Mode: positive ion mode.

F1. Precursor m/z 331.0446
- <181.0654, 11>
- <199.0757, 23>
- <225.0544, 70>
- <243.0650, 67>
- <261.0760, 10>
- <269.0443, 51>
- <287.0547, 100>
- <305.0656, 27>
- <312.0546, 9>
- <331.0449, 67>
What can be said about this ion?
The ion is best explained as C16H11O8+. Retention time: 1.2 min.
Peak formulas, by exact mass: 181.0654 C13H9O+ loss of C3H2O7; 199.0757 C13H11O2+ loss of C3O6; 225.0544 C14H9O3+ loss of C2H2O5; 243.0650 C14H11O4+ loss of C2O4; 269.0443 C15H9O5+ loss of CH2O3; 287.0547 C15H11O6+ loss of CO2; 331.0449 precursor

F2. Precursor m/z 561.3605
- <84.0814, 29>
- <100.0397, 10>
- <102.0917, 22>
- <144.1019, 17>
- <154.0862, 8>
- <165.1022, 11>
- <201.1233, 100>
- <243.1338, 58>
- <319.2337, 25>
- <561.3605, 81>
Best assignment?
Neutral formula C25H48N6O8 ([M+H]+); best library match deferoxamine, SMILES CC(=O)N(O)CCCCCNC(=O)CCC(=O)N(O)CCCCCNC(=O)CCC(=O)N(O)CCCCCN. Compound class: Organic acids and derivatives > Carboxylic acids and derivatives. Retention time: 4.6 min.
Peak formulas, by exact mass: 84.0814 C5H10N+; 100.0397 C4H6NO2+; 102.0917 C5H12NO+; 144.1019 C7H14NO2+ (*CCCCCN(O)C(C)=O); 154.0862 C8H12NO2+; 165.1022 C9H13N2O+; 201.1233 C9H17N2O3+; 243.1338 C11H19N2O4+ (*C(=O)CCC(=O)NCCCCCN(O)C(C)=O); 319.2337 C14H31N4O4+ (*N(O)CCCCCNC(=O)CCC(=O)N(O)CCCCCN); 561.3605 precursor

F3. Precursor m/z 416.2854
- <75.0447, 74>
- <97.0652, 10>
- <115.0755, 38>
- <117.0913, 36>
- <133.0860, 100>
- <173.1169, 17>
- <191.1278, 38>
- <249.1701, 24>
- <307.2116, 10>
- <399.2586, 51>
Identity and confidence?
Ion C18H42NO9+, likely [M+NH4]+ of C18H38O9; structure open. Estimated probability 0.99. Retention time: 5.8 min.
Peak formulas, by exact mass: 75.0447 C3H7O2+; 97.0652 C6H9O+; 115.0755 C6H11O2+; 117.0913 C6H13O2+; 133.0860 C6H13O3+; 173.1169 C9H17O3+; 191.1278 C9H19O4+; 307.2116 C15H31O6+ loss of C3H11NO3; 399.2586 C18H39O9+ loss of NH3

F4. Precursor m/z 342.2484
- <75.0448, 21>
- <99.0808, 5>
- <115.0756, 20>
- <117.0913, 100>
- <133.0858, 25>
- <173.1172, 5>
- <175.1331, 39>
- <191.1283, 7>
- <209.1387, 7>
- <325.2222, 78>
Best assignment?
Ion C15H36NO7+, likely [M+NH4]+ of C15H32O7; structure open. Likely class: Glycerolipids. Estimated probability 0.99. Retention time: 5.8 min.
Peak formulas, by exact mass: 75.0448 C3H7O2+; 99.0808 C6H11O+; 115.0756 C6H11O2+; 117.0913 C6H13O2+; 133.0858 C6H13O3+; 173.1172 C9H17O3+ loss of C6H19NO4; 175.1331 C9H19O3+ loss of C6H17NO4; 209.1387 C9H21O5+ loss of C6H15NO2; 325.2222 C15H33O7+ loss of NH3

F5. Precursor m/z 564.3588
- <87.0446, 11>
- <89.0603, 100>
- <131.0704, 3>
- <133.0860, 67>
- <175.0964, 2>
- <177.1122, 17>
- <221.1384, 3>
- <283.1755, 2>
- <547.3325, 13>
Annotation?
[M+NH4]+ of dodecaethylene glycol (C24H50O13); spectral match. OCCOCCOCCOCCOCCOCCOCCOCCOCCOCCOCCOCCO. Class: Organic oxygen compounds / Organooxygen compounds. Retention time: 5.9 min.
Peak formulas, by exact mass: 87.0446 C4H7O2+; 89.0603 C4H9O2+ (*CCOCCO); 131.0704 C6H11O3+; 133.0860 C6H13O3+ (*CCOCCOCCO); 175.0964 C8H15O4+; 177.1122 C8H17O4+ (*CCOCCOCCOCCO); 221.1384 C10H21O5+ (*CCOCCOCCOCCOCCO); 547.3325 C24H51O13+ loss of NH3

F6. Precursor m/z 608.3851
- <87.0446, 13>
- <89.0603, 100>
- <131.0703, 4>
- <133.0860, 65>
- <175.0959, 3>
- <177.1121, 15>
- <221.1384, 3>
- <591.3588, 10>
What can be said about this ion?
Level 3: C26H54O14 | [M+NH4]+ | HO-PEG13-OH or isomer | OCCOCCOCCOCCOCCOCCOCCOCCOCCOCCOCCOCCOCCO. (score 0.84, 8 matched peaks). Retention time: 6.0 min.
Peak formulas, by exact mass: 87.0446 C4H7O2+; 89.0603 C4H9O2+; 133.0860 C6H13O3+; 177.1121 C8H17O4+; 221.1384 C10H21O5+

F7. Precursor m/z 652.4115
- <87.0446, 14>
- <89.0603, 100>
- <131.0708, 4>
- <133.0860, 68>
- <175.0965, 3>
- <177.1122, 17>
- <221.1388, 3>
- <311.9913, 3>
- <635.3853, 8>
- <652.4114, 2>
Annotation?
Tentative: HO-PEG14-OH (C28H58O15, [M+NH4]+), OCCOCCOCCOCCOCCOCCOCCOCCOCCOCCOCCOCCOCCOCCO, or a close isomer. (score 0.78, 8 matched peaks). Retention time: 6.2 min.
Peak formulas, by exact mass: 87.0446 C4H7O2+; 89.0603 C4H9O2+; 131.0708 C6H11O3+; 133.0860 C6H13O3+; 175.0965 C8H15O4+; 177.1122 C8H17O4+; 221.1388 C10H21O5+; 635.3853 C28H59O15+ loss of NH3; 652.4114 precursor

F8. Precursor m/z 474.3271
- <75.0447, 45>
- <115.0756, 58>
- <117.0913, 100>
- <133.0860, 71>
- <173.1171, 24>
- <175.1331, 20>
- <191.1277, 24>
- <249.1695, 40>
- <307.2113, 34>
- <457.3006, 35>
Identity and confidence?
Ion C21H48NO10+, likely [M+NH4]+ of C21H44O10; structure open. Estimated probability 0.99. Retention time: 6.7 min.
Peak formulas, by exact mass: 75.0447 C3H7O2+; 115.0756 C6H11O2+; 117.0913 C6H13O2+; 133.0860 C6H13O3+; 173.1171 C9H17O3+; 175.1331 C9H19O3+; 191.1277 C9H19O4+; 249.1695 C12H25O5+; 457.3006 C21H45O10+ loss of NH3

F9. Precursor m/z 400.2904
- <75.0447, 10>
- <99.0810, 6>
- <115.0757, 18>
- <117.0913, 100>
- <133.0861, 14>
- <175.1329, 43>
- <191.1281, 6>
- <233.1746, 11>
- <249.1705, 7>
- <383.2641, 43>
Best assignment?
Ion C18H42NO8+, likely [M+NH4]+ of C18H38O8; structure open. Estimated probability 0.98. Retention time: 6.8 min.
Possible structures for C18H38O8 [M+NH4]+ (probability): CC(CO)OCC(C)OCC(C)OCC(C)OCC(C)OCC(O)CO (in silico) 0.07; CC(O)COC(C)COC(C)COC(C)COC(C)COCC(O)CO (in silico) 0.04; other 0.89
Peak formulas, by exact mass: 75.0447 C3H7O2+; 99.0810 C6H11O+; 115.0757 C6H11O2+; 117.0913 C6H13O2+; 133.0861 C6H13O3+; 175.1329 C9H19O3+; 191.1281 C9H19O4+; 383.2641 C18H39O8+ loss of NH3

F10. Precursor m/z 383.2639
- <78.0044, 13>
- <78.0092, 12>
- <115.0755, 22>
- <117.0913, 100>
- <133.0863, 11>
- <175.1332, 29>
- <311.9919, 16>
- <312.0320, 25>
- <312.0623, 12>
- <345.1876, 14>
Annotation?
The ion is C18H39O8+. Another ion of the same compound would help confirm this. Estimated probability 0.96. Retention time: 6.8 min.
Peak formulas, by exact mass: 115.0755 C6H11O2+; 117.0913 C6H13O2+; 133.0863 C6H13O3+; 175.1332 C9H19O3+

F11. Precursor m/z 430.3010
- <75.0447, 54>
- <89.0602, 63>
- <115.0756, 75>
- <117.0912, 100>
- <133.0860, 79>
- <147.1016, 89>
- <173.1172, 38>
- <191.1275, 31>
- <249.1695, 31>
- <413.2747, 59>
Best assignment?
Ion C19H44NO9+, likely [M+NH4]+ of C19H40O9; structure open. Estimated probability 0.99. Retention time: 6.8 min.
Peak formulas, by exact mass: 75.0447 C3H7O2+; 89.0602 C4H9O2+; 115.0756 C6H11O2+; 117.0912 C6H13O2+; 133.0860 C6H13O3+; 147.1016 C7H15O3+; 173.1172 C9H17O3+; 191.1275 C9H19O4+; 413.2747 C19H41O9+ loss of NH3

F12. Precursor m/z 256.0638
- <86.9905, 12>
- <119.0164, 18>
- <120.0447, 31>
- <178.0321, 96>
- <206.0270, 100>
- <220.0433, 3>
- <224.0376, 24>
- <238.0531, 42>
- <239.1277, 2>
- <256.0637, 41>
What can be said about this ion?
Ion C11H14NO4S+, likely [M+H]+ of C11H13NO4S; structure open. Estimated probability 0.98. Retention time: 7.1 min.
Peak formulas, by exact mass: 86.9905 C3H3OS+ loss of C8H11NO3; 119.0164 C4H7O2S+ loss of C7H7NO2; 120.0447 C7H6NO+ loss of C4H8O3S; 178.0321 C9H8NOS+ loss of C2H6O3; 206.0270 C10H8NO2S+ loss of CH6O2; 224.0376 C10H10NO3S+ loss of CH4O; 238.0531 C11H12NO3S+ loss of H2O; 256.0637 precursor

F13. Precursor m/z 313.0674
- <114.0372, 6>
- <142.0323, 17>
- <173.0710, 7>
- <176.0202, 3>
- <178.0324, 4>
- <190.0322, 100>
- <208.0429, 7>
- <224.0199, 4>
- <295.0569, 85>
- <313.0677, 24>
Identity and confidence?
Ion C13H17N2O3S2+, likely [M+H]+ of C13H16N2O3S2; structure open. Estimated probability 0.99. Retention time: 7.3 min.
Possible structures for C13H16N2O3S2 [M+H]+ (probability): Oc1ccccc1C1=NC(C2NC(C(O)O)CS2)CS1 (in silico) 0.18; other 0.82
Peak formulas, by exact mass: 114.0372 C5H8NS+ loss of C8H9NO3S; 142.0323 C6H8NOS+ loss of C7H9NO2S; 173.0710 C10H9N2O+ loss of C3H8O2S2; 178.0324 C9H8NOS+ loss of C4H9NO2S; 190.0322 C10H8NOS+ loss of C3H9NO2S; 208.0429 C10H10NO2S+ loss of C3H7NOS; 224.0199 C10H10NOS2+ loss of C3H7NO2; 295.0569 C13H15N2O2S2+ loss of H2O; 313.0677 precursor

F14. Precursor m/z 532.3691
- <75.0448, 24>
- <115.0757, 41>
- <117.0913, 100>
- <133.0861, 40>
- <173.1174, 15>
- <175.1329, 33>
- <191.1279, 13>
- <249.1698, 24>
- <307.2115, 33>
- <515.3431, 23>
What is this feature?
Ion C24H54NO11+, likely [M+NH4]+ of C24H50O11; structure open. Estimated probability 0.99. Retention time: 7.4 min.
Peak formulas, by exact mass: 75.0448 C3H7O2+; 115.0757 C6H11O2+; 117.0913 C6H13O2+; 133.0861 C6H13O3+; 173.1174 C9H17O3+; 175.1329 C9H19O3+; 191.1279 C9H19O4+; 249.1698 C12H25O5+; 515.3431 C24H51O11+ loss of NH3

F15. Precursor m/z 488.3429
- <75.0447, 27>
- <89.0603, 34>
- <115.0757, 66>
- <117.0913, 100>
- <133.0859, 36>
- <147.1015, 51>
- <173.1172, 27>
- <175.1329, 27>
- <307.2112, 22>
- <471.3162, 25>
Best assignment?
Ion C22H50NO10+, likely [M+NH4]+ of C22H46O10; structure open. Estimated probability 0.99. Retention time: 7.5 min.
Peak formulas, by exact mass: 75.0447 C3H7O2+; 89.0603 C4H9O2+; 115.0757 C6H11O2+; 117.0913 C6H13O2+; 133.0859 C6H13O3+; 147.1015 C7H15O3+; 173.1172 C9H17O3+; 175.1329 C9H19O3+; 471.3162 C22H47O10+ loss of NH3

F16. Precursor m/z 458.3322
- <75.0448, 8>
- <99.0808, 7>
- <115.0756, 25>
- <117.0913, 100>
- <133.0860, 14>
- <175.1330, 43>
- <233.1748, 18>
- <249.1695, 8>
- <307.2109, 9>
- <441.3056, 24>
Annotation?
Ion C21H48NO9+, likely [M+NH4]+ of C21H44O9; structure open. Estimated probability 0.99. Retention time: 7.6 min.
Possible structures for C21H44O9 [M+NH4]+ (probability): CC(CO)OCC(C)OCC(C)OCC(C)OCC(C)OCC(C)OCC(O)CO 0.15; CC(O)COC(C)COC(C)COC(C)COC(C)COC(C)COCC(O)CO 0.06; other 0.79
Peak formulas, by exact mass: 75.0448 C3H7O2+; 99.0808 C6H11O+; 115.0756 C6H11O2+; 117.0913 C6H13O2+; 133.0860 C6H13O3+; 175.1330 C9H19O3+; 233.1748 C12H25O4+; 249.1695 C12H25O5+; 441.3056 C21H45O9+ loss of NH3

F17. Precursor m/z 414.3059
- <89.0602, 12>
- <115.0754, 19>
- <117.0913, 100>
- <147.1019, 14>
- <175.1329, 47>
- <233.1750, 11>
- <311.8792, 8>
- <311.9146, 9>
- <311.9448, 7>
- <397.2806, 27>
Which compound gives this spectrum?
Ion C19H44NO8+, likely [M+NH4]+ of C19H40O8; structure open. Estimated probability 0.95. Retention time: 7.7 min.
Possible structures for C19H40O8 [M+NH4]+ (probability): CC(CO)OCC(C)OCC(C)OCC(C)OCC(C)OCCOCCO (in silico) 0.12; COCC(O)COC(C)COC(C)COC(C)COC(C)COC(C)CO 0.05; OCCCOCCCOCCCOCCCOCCCOCCOCCO (in silico) 0.03; other 0.80
Peak formulas, by exact mass: 89.0602 C4H9O2+; 115.0754 C6H11O2+; 117.0913 C6H13O2+; 147.1019 C7H15O3+; 175.1329 C9H19O3+; 397.2806 C19H41O8+ loss of NH3

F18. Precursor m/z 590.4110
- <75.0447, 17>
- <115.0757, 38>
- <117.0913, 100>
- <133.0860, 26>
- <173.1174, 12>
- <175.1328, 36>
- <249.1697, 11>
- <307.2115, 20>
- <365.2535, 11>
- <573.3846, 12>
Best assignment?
Ion C27H60NO12+, likely [M+NH4]+ of C27H56O12; structure open. Likely class: Glycerolipids. Estimated probability 0.98. Retention time: 8.0 min.
Peak formulas, by exact mass: 75.0447 C3H7O2+; 115.0757 C6H11O2+; 117.0913 C6H13O2+; 133.0860 C6H13O3+; 173.1174 C9H17O3+; 175.1328 C9H19O3+; 249.1697 C12H25O5+; 307.2115 C15H31O6+; 573.3846 C27H57O12+ loss of NH3

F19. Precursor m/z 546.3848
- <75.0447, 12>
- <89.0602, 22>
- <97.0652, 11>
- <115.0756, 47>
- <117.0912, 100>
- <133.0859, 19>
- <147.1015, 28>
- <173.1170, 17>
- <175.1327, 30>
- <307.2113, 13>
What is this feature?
Ion C25H56NO11+, likely [M+NH4]+ of C25H52O11; structure open. Estimated probability 0.99. Retention time: 8.1 min.
Peak formulas, by exact mass: 75.0447 C3H7O2+; 89.0602 C4H9O2+; 97.0652 C6H9O+; 115.0756 C6H11O2+; 117.0912 C6H13O2+; 133.0859 C6H13O3+; 147.1015 C7H15O3+; 173.1170 C9H17O3+; 175.1327 C9H19O3+

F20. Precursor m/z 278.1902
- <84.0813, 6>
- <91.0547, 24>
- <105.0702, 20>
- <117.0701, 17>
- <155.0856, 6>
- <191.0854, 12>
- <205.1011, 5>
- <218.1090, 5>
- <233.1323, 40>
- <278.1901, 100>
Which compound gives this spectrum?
[M+H]+, C20H23N, CN(C)CCC=C1c2ccccc2CCc2ccccc21, Amitriptyline [level 2]. (Dibenzocycloheptenes). Retention time: 8.2 min.
Peak formulas, by exact mass: 84.0813 C5H10N+ loss of C15H14; 91.0547 C7H7+ benzyl/tropylium; 105.0702 C8H9+ loss of C12H15N; 117.0701 C9H9+ loss of C11H15N; 155.0856 C12H11+ loss of C8H13N; 191.0854 C15H11+ loss of C5H13N; 205.1011 C16H13+ (*C=C1c2ccccc2CCc2ccccc21); 218.1090 C17H14+•; 233.1323 C18H17+ loss of C2H7N; 278.1901 precursor

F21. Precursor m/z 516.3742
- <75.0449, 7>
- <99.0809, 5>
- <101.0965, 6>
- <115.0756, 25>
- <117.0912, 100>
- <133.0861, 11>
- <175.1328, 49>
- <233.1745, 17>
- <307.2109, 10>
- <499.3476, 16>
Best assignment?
Ion C24H54NO10+, likely [M+NH4]+ of C24H50O10; structure open. Estimated probability 0.96. Retention time: 8.3 min.
Peak formulas, by exact mass: 75.0449 C3H7O2+; 99.0809 C6H11O+; 101.0965 C6H13O+; 115.0756 C6H11O2+; 117.0912 C6H13O2+; 133.0861 C6H13O3+; 175.1328 C9H19O3+; 233.1745 C12H25O4+; 499.3476 C24H51O10+ loss of NH3

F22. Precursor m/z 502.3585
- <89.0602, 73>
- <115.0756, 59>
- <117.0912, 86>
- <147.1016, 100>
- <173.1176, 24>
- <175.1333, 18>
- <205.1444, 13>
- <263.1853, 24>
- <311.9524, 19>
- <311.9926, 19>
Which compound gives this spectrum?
Ion C23H52NO10+, likely [M+NH4]+ of C23H48O10; structure open. Likely class: Organooxygen compounds. Estimated probability 0.97. Retention time: 8.3 min.
Peak formulas, by exact mass: 89.0602 C4H9O2+; 115.0756 C6H11O2+; 117.0912 C6H13O2+; 147.1016 C7H15O3+; 173.1176 C9H17O3+; 175.1333 C9H19O3+; 205.1444 C10H21O4+; 263.1853 C13H27O5+

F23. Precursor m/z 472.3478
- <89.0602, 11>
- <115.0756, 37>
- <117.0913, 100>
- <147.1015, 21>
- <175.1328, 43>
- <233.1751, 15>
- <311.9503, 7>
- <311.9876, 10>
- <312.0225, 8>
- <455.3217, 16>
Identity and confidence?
Ion C22H50NO9+, likely [M+NH4]+ of C22H46O9; structure open. Likely class: Organooxygen compounds. Estimated probability 0.95. Retention time: 8.5 min.
Possible structures for C22H46O9 [M+NH4]+ (probability): CC(CO)OCC(C)OCC(C)OCC(C)OCC(C)OCC(C)OCCOCCO (in silico) 0.09; COCC(O)COC(C)COC(C)COC(C)COC(C)COC(C)COC(C)CO 0.04; other 0.87
Peak formulas, by exact mass: 89.0602 C4H9O2+; 115.0756 C6H11O2+; 117.0913 C6H13O2+; 147.1015 C7H15O3+; 175.1328 C9H19O3+; 233.1751 C12H25O4+; 455.3217 C22H47O9+ loss of NH3

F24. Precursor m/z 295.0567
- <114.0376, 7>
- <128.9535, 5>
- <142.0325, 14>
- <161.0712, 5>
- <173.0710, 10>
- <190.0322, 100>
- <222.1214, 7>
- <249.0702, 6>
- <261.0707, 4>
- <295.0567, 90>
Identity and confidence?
The ion is C13H15N2O2S2+. May be an in-source fragment. Estimated probability 0.99. Retention time: 8.5 min.
Peak formulas, by exact mass: 114.0376 C5H8NS+ loss of C8H7NO2S; 142.0325 C6H8NOS+ loss of C7H7NOS; 161.0712 C9H9N2O+ loss of C4H6OS2; 173.0710 C10H9N2O+ loss of C3H6OS2; 190.0322 C10H8NOS+ loss of C3H7NOS; 249.0702 C12H13N2O2S+ loss of CH2S; 261.0707 C13H13N2O2S+ loss of H2S; 295.0567 precursor

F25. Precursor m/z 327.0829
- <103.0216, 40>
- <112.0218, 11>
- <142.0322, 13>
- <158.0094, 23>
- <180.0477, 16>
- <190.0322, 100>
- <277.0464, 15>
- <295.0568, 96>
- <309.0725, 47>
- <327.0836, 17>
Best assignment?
Ion C14H19N2O3S2+, likely [M+H]+ of C14H18N2O3S2; structure open. Estimated probability 1.00. Retention time: 8.5 min.
Possible structures for C14H18N2O3S2 [M+H]+ (probability): COC(O)C1CSC(C2CSC(c3ccccc3O)=N2)N1 (in silico) 0.20; other 0.80
Peak formulas, by exact mass: 103.0216 C4H7OS+; 112.0218 C5H6NS+; 142.0322 C6H8NOS+ loss of C8H11NO2S; 158.0094 C6H8NS2+ loss of C8H11NO3; 180.0477 C9H10NOS+ loss of C5H9NO2S; 190.0322 C10H8NOS+ loss of C4H11NO2S; 277.0464 C13H13N2OS2+ loss of CH6O2; 295.0568 C13H15N2O2S2+ loss of CH4O; 309.0725 C14H17N2O2S2+ loss of H2O; 327.0836 precursor

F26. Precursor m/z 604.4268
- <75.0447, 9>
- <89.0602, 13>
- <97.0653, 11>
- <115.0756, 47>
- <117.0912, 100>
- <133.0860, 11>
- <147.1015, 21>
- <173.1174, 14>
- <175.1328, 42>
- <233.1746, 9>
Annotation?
Ion C28H62NO12+, likely [M+NH4]+ of C28H58O12; structure open. Estimated probability 0.90. Retention time: 8.8 min.
Peak formulas, by exact mass: 75.0447 C3H7O2+; 89.0602 C4H9O2+; 97.0653 C6H9O+; 115.0756 C6H11O2+; 117.0912 C6H13O2+; 133.0860 C6H13O3+; 147.1015 C7H15O3+; 173.1174 C9H17O3+; 175.1328 C9H19O3+; 233.1746 C12H25O4+

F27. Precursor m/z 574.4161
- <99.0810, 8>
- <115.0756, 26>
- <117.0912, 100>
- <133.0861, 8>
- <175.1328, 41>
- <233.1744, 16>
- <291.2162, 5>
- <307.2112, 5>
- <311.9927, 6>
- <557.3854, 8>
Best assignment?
Ion C27H60NO11+, likely [M+NH4]+ of C27H56O11; structure open. Estimated probability 0.91. Retention time: 8.9 min.
Peak formulas, by exact mass: 99.0810 C6H11O+; 115.0756 C6H11O2+; 117.0912 C6H13O2+; 133.0861 C6H13O3+; 175.1328 C9H19O3+; 233.1744 C12H25O4+; 291.2162 C15H31O5+; 307.2112 C15H31O6+

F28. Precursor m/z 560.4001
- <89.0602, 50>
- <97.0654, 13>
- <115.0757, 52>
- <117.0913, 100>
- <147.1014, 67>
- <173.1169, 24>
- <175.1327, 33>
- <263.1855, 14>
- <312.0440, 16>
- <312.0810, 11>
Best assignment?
Ion C26H58NO11+, likely [M+NH4]+ of C26H54O11; structure open. Estimated probability 0.96. Retention time: 9.0 min.
Peak formulas, by exact mass: 89.0602 C4H9O2+; 97.0654 C6H9O+; 115.0757 C6H11O2+; 117.0913 C6H13O2+; 147.1014 C7H15O3+; 173.1169 C9H17O3+; 175.1327 C9H19O3+; 263.1855 C13H27O5+

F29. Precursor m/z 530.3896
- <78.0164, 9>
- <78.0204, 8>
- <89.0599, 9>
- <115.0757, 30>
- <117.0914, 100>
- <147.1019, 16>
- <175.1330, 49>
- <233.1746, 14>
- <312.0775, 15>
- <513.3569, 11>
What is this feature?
Ion C25H56NO10+, likely [M+NH4]+ of C25H52O10; structure open. Estimated probability 0.94. Retention time: 9.1 min.
Possible structures for C25H52O10 [M+NH4]+ (probability): CC(CO)OCC(C)OCC(C)OCC(C)OCC(C)OCC(C)OCC(C)OCCOCCO (in silico) 0.13; COCC(O)COC(C)COC(C)COC(C)COC(C)COC(C)COC(C)COC(C)CO 0.09; CCOCCOCC(O)COC(C)COC(C)COC(C)COC(C)COC(C)COC(C)CO 0.04; other 0.74
Peak formulas, by exact mass: 89.0599 C4H9O2+; 115.0757 C6H11O2+; 117.0914 C6H13O2+; 147.1019 C7H15O3+; 175.1330 C9H19O3+; 233.1746 C12H25O4+

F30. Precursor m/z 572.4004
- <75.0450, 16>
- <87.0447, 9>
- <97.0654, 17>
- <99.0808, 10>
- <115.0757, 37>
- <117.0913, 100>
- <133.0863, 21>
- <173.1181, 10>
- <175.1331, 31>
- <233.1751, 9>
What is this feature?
Ion C27H58NO11+, likely [M+NH4]+ of C27H54O11; structure open. Estimated probability 0.97. Retention time: 9.3 min.
Peak formulas, by exact mass: 75.0450 C3H7O2+; 87.0447 C4H7O2+; 97.0654 C6H9O+; 99.0808 C6H11O+; 115.0757 C6H11O2+; 117.0913 C6H13O2+; 133.0863 C6H13O3+; 173.1181 C9H17O3+; 175.1331 C9H19O3+; 233.1751 C12H25O4+

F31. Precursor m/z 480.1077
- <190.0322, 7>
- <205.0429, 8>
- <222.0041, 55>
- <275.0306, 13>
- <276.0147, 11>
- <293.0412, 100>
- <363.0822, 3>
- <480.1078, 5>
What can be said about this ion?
Ion C21H26N3O4S3+, likely [M+H]+ of C21H25N3O4S3; structure open. Likely class: Carboxylic acids and derivatives. Estimated probability 0.96. Retention time: 9.4 min.
Peak formulas, by exact mass: 190.0322 C10H8NOS+; 205.0429 C10H9N2OS+; 222.0041 C10H8NOS2+; 275.0306 C13H11N2OS2+; 293.0412 C13H13N2O2S2+ loss of C8H13NO2S; 480.1078 precursor

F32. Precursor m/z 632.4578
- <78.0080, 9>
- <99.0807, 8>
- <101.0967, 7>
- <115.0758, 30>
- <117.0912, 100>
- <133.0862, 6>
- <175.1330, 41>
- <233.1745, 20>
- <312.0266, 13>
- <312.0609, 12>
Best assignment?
Ion C30H66NO12+, likely [M+NH4]+ of C30H62O12; structure open. Estimated probability 0.93. Retention time: 9.5 min.
Possible structures for C30H62O12 [M+NH4]+ (probability): CC(CO)OCC(C)OCC(C)OCC(C)OCC(C)OCC(C)OCC(C)OCC(C)OCCOCCOCCO (in silico) 0.09; COCCOCC(O)COC(C)COC(C)COC(C)COC(C)COC(C)COC(C)COC(C)COC(C)CO 0.03; other 0.88
Peak formulas, by exact mass: 99.0807 C6H11O+; 101.0967 C6H13O+; 115.0758 C6H11O2+; 117.0912 C6H13O2+; 133.0862 C6H13O3+; 175.1330 C9H19O3+; 233.1745 C12H25O4+

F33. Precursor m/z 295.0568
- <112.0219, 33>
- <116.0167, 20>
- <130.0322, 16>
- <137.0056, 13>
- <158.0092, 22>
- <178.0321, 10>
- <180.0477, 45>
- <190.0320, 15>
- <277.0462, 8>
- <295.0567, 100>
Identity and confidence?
Ion C13H15N2O2S2+, likely [M+H]+ of C13H14N2O2S2; structure open. Estimated probability 0.98. Retention time: 9.7 min.
Peak formulas, by exact mass: 112.0219 C5H6NS+ loss of C8H9NO2S; 116.0167 C4H6NOS+ loss of C9H9NOS; 130.0322 C5H8NOS+ loss of C8H7NOS; 137.0056 C7H5OS+ loss of C6H10N2OS; 158.0092 C6H8NS2+ loss of C7H7NO2; 178.0321 C9H8NOS+ loss of C4H7NOS; 180.0477 C9H10NOS+ loss of C4H5NOS; 190.0320 C10H8NOS+ loss of C3H7NOS; 277.0462 C13H13N2OS2+ loss of H2O; 295.0567 precursor

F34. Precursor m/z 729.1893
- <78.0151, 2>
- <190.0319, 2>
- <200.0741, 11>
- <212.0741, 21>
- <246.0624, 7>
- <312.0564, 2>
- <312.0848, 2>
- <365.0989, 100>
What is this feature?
No confident match or formula. Retention time: 10.7 min.

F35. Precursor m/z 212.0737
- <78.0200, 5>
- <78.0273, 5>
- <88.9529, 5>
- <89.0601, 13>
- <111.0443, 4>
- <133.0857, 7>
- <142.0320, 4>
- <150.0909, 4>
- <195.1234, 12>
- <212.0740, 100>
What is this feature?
Unknown. Retention time: 10.7 min.

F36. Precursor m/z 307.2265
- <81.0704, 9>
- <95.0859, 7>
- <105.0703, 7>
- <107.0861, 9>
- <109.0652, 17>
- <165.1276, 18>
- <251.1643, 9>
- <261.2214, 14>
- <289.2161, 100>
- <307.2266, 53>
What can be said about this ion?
The ion is C19H31O3+. Estimated probability 1.00. Retention time: 10.8 min.
Peak formulas, by exact mass: 81.0704 C6H9+; 95.0859 C7H11+; 105.0703 C8H9+; 107.0861 C8H11+; 109.0652 C7H9O+ loss of C12H22O2; 165.1276 C11H17O+ loss of C8H14O2; 251.1643 C15H23O3+ loss of C4H8; 261.2214 C18H29O+ loss of CH2O2; 289.2161 C19H29O2+ loss of H2O; 307.2266 precursor

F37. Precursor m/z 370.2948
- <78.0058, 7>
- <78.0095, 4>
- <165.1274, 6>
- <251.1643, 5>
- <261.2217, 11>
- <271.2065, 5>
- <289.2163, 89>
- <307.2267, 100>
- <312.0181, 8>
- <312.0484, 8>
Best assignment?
Ion C21H40NO4+, likely [M+NH4]+ of C21H36O4; structure open. Estimated probability 0.91. Retention time: 10.8 min.
Peak formulas, by exact mass: 165.1274 C11H17O+; 261.2217 C18H29O+ loss of C3H11NO3; 271.2065 C19H27O+ loss of C2H13NO3; 289.2163 C19H29O2+ loss of C2H11NO2; 307.2267 C19H31O3+ loss of C2H9NO

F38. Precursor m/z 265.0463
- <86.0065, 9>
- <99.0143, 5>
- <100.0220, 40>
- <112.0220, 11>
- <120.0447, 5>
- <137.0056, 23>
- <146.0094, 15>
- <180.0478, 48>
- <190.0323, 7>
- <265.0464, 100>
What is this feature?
Ion C12H13N2OS2+, likely [M+H]+ of C12H12N2OS2; structure open. Likely class: Phenols. Estimated probability 0.98. Retention time: 10.9 min.
Possible structures for C12H12N2OS2 [M+H]+ (probability): Oc1ccccc1C1=NC(C2N=CCS2)CS1 (in silico) 0.15; other 0.85
Peak formulas, by exact mass: 86.0065 C3H4NS+ loss of C9H9NOS; 100.0220 C4H6NS+ loss of C8H7NOS; 112.0220 C5H6NS+ loss of C7H7NOS; 120.0447 C7H6NO+ loss of C5H7NS2; 137.0056 C7H5OS+ loss of C5H8N2S; 146.0094 C5H8NS2+ loss of C7H5NO; 180.0478 C9H10NOS+ loss of C3H3NS; 190.0323 C10H8NOS+ loss of C2H5NS; 265.0464 precursor

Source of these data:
Mass spectrometer: Q Exactive
Study design: Surface seawater dissolved organic matter extracts from the California Current Ecosystem were analysed by native electrospray mass spectrometry. Extracts were measured with and without addition of a metal mix to study metal-binding functional metabolomics.
Preparation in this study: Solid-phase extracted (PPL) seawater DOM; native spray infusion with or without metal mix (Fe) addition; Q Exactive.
Run type: standard
Method: native electrospray, Q Exactive
Project: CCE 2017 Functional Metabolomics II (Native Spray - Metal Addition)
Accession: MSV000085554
